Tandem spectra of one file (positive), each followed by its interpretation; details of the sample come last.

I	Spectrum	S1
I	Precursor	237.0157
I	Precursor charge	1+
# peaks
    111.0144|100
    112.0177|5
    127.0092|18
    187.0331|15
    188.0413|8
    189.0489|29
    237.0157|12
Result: Peaks explained: 189.0489 C10H9N2S+, 187.0331 C10H7N2S+. Ion C10H9N2OS2+, likely [M+H]+ of C10H8N2OS2; structure open. Likely class: Pyridines and derivatives. RT = 1.5 min.
Structure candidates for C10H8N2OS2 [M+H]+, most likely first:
  0.43 2-pyridin-2-ylsulfinylsulfanylpyridine, [O-][S+](Sc1ccccn1)c1ccccn1
  0.07 1-oxido-2-(pyridin-2-yldisulfanyl)pyridin-1-ium, [O-][n+]1ccccc1SSc1ccccn1
  0.04 4-pyridin-4-ylsulfinylsulfanylpyridine, O=S(Sc1ccncc1)c1ccncc1
  0.46 not listed

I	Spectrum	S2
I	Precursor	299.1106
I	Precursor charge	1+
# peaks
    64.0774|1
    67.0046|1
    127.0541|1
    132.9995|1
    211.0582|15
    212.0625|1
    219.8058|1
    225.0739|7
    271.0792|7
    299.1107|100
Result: Triethyl citrate, CCOC(=O)CC(O)(CC(=O)OCC)C(=O)OCC; C12H20O7, [M+Na]+. No standard was run. Likely class: Carboxylic acids and derivatives. RT = 2.0 min.
Structure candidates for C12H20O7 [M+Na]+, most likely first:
  0.91 Triethyl citrate, CCOC(=O)CC(O)(CC(=O)OCC)C(=O)OCC
  0.09 not listed

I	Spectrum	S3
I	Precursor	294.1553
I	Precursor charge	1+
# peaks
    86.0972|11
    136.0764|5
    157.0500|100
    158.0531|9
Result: Triethyl citrate, CCOC(=O)CC(O)(CC(=O)OCC)C(=O)OCC or a close isomer (C12H20O7, [M+NH4]+). Likely class: Carboxylic acids and derivatives. RT = 6.1 min.
Structure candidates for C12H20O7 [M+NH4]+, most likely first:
  0.43 Triethyl citrate, CCOC(=O)CC(O)(CC(=O)OCC)C(=O)OCC
  0.57 not listed

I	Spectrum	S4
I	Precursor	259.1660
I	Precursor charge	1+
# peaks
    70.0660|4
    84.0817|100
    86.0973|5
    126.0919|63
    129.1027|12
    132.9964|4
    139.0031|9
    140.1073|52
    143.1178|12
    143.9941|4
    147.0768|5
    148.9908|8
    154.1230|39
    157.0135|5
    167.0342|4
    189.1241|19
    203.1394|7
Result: Ion C12H23N2O4+, likely [M+H]+ of C12H22N2O4; structure open. Likely class: Carboxylic acids and derivatives. RT = 1.5 min.
Structure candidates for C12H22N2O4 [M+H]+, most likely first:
  0.12 CCCC(=O)NCCCCC(NC(C)=O)C(=O)O (in silico)
  0.07 CCCC(=O)NC(CCCCNC(C)=O)C(=O)O (in silico)
  0.81 not listed

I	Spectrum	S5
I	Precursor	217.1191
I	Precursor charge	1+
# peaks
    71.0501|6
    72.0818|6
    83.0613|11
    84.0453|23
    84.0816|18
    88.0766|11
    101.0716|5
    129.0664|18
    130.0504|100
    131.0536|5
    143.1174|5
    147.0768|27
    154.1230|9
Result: Losses: C4H8O2 (C4H8O2) to 129.0664. [M+H]+ of C9H16N2O4; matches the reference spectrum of CCCC(=O)NC(CCC(N)=O)C(=O)O. RT = 1.5 min

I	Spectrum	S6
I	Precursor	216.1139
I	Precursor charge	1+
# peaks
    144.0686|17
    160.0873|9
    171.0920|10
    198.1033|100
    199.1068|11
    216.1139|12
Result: Peaks explained: 198.1033 C12H12N3+, 171.0920 C11H11N2+. Ion C12H14N3O+, likely [M+H]+ of C12H13N3O; structure open. RT = 6.8 min

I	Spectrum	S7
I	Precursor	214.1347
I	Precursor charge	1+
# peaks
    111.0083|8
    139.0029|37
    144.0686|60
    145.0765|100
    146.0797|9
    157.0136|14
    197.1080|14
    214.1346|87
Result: Assigned ions: 197.1080 C13H13N2+, 145.0765 C9H9N2+. Ion C13H16N3+, likely [M+H]+ of C13H15N3; structure open. RT = 8.6 min

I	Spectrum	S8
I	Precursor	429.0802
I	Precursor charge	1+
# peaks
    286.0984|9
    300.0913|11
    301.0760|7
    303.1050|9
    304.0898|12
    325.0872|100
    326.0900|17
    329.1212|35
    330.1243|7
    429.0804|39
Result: Unassigned. RT = 8.0 min

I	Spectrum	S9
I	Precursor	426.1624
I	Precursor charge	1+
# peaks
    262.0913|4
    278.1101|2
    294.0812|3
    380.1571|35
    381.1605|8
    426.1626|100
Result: Not annotated. RT = 8.4 min

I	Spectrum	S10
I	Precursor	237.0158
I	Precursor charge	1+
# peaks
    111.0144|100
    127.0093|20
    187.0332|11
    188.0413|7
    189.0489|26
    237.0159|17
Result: Peaks explained: 189.0489 C10H9N2S+, 187.0332 C10H7N2S+. Ion C10H9N2OS2+, likely [M+H]+ of C10H8N2OS2; structure open. Likely class: Pyridines and derivatives. RT = 3.3 min.
Structure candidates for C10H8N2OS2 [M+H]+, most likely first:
  0.43 2-pyridin-2-ylsulfinylsulfanylpyridine, [O-][S+](Sc1ccccn1)c1ccccn1
  0.07 1-oxido-2-(pyridin-2-yldisulfanyl)pyridin-1-ium, [O-][n+]1ccccc1SSc1ccccn1
  0.04 4-pyridin-4-ylsulfinylsulfanylpyridine, O=S(Sc1ccncc1)c1ccncc1
  0.46 not listed

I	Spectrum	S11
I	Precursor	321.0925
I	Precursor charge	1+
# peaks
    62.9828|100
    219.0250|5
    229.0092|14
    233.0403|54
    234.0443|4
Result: No confident match or formula. RT = 1.2 min

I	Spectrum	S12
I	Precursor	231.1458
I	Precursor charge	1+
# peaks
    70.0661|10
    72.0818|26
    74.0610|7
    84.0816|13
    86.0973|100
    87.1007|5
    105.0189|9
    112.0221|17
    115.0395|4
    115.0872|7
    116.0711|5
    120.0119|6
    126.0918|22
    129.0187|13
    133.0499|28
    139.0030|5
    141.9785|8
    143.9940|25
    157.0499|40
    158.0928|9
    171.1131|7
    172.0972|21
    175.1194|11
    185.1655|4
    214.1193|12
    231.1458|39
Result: Main product ions: 214.1193 C9H16N3O3+, 172.0972 C8H14NO3+, 126.0918 C7H12NO+, 86.0973 C5H12N+, 84.0816 C5H10N+, 72.0818 C4H10N+. Ion C9H19N4O3+, likely [M+H]+ of C9H18N4O3; structure open. Likely class: Carboxylic acids and derivatives. RT = 1.5 min

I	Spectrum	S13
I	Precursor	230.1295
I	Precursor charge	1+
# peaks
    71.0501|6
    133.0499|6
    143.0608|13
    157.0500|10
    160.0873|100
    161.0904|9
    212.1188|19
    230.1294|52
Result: Fragment formulas: 212.1188 C13H14N3+, 160.0873 C9H10N3+. Ion C13H16N3O+, likely [M+H]+ of C13H15N3O; structure open. RT = 7.4 min.
Structure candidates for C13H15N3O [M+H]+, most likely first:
  0.09 CCCC(=O)NNc1ccc2ccccc2n1 (in silico)
  0.04 CC(C)C(=O)NNc1ccc2ccccc2n1 (in silico)
  0.87 not listed

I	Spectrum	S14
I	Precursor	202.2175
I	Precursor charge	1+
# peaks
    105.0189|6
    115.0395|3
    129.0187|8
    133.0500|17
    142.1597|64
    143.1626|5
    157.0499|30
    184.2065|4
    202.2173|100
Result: Main product ions: 184.2065 C12H26N+, 142.1597 C9H20N+. Ion C12H28NO+, likely [M+H]+ of C12H27NO; structure open. RT = 8.1 min.
Structure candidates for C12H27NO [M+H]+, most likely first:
  0.15 4-(dibutylamino)butan-2-ol, CCCCN(CCCC)CCC(C)O (in silico)
  0.05 1-(dibutylamino)butan-2-ol, CCCCN(CCCC)CC(O)CC
  0.80 not listed

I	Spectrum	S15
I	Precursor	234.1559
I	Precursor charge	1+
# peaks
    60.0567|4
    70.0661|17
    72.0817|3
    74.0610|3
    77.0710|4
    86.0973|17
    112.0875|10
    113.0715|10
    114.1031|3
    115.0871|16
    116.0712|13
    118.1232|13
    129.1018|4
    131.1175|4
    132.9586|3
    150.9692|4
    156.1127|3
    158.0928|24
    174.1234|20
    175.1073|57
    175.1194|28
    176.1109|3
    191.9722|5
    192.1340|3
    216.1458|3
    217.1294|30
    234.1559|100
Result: Assigned ions: 217.1294 C8H17N4O3+, 175.1194 C6H15N4O2+, 174.1234 C7H16N3O2+, 158.0928 C6H12N3O2+, 86.0973 C5H12N+, 70.0661 C4H8N+. C8H20N5O3+ fits the precursor and fragments; [M+H]+ of C8H19N5O3. Structure not assigned. RT = 1.5 min

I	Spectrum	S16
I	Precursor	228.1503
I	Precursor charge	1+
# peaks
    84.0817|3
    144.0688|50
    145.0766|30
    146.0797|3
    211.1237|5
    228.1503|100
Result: Main product ions: 211.1237 C14H15N2+, 145.0766 C9H9N2+, 84.0817 C5H10N+. Ion C14H18N3+, likely [M+H]+ of C14H17N3; structure open. Likely class: Quinolines and derivatives. RT = 8.9 min

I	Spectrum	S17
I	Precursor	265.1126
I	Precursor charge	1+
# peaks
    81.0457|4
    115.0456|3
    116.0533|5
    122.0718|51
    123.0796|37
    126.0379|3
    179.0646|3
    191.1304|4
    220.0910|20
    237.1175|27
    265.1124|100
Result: Fragments: 237.1175 C11H17N4S+, 220.0910 C11H14N3S+, 122.0718 C6H8N3+, 116.0533 C5H10NS+. Composition C12H17N4OS+; not identified further. RT = 6.7 min

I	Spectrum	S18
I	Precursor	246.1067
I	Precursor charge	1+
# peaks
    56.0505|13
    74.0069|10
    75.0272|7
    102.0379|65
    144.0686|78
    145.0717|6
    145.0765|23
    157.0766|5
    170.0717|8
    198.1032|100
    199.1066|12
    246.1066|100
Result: Ion C13H16N3S+, likely [M+H]+ of C13H15N3S; structure open. RT = 8.1 min.
Structure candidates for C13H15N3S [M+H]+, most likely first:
  0.22 CCC(=NNc1ccc2ccccc2n1)SC (in silico)
  0.78 not listed

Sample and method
Sample origin: Homo sapiens
MS platform: Q Exactive
Material: cultured cells
Time: 0.16 h
Treatment: Propionate
Dataset: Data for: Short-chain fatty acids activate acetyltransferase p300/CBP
